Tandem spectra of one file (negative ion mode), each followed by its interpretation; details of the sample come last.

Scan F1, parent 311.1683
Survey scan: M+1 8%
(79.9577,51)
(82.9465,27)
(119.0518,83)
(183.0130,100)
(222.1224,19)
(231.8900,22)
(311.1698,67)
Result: Likely formula C17H28O3S ([M-H]-, ion C17H27O3S-). Class: Benzene and substituted derivatives. Confidence 0.96. Retention time: 30.0 min. Energy setting: 53.
Annotated peaks: 183.0130 C8H7O3S- | 311.1698 C17H27O3S- (precursor)
Ranked candidates for C17H28O3S [M-H]-: C11-LAS, CCCCCCC(CCCC)c1ccc(S(=O)(=O)O)cc1 (11%) | 4-undecan-3-ylbenzenesulfonic acid, CCCCCCCCC(CC)c1ccc(S(=O)(=O)O)cc1 (7%) | 4-undecan-6-ylbenzenesulfonic acid, CCCCCC(CCCCC)c1ccc(S(=O)(=O)O)cc1 (5%) | 4-undecan-4-ylbenzenesulfonic acid, CCCCCCCC(CCC)c1ccc(S(=O)(=O)O)cc1 (in silico) (5%) | none of these (72%)

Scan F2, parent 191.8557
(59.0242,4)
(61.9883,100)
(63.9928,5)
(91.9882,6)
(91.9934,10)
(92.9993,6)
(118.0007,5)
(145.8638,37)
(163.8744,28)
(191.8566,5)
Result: Unknown. Retention time: 29.1 min. Energy setting: 53.

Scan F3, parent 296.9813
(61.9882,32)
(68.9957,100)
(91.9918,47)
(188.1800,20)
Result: Composition C5H4F6NaO6-; not identified further. This ion alone may not settle the call. Confidence 0.93. Retention time: 27.3 min. Energy setting: 53.

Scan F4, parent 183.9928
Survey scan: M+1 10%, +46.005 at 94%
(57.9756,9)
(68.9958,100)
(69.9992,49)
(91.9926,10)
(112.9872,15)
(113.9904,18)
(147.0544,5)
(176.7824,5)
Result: Not annotated. Retention time: 26.5 min. Energy setting: 53.

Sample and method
Source: Mus musculus
Instrument: Thermo Q Exactive Orbitrap
Treatment: intracerebroventricular leptin
Material: duodenum intestinal content
Dose: 3 µg per mouse
Time: 4 h after injection
This injection: sample source: Intestinal content; treatment group: Leptin
Title: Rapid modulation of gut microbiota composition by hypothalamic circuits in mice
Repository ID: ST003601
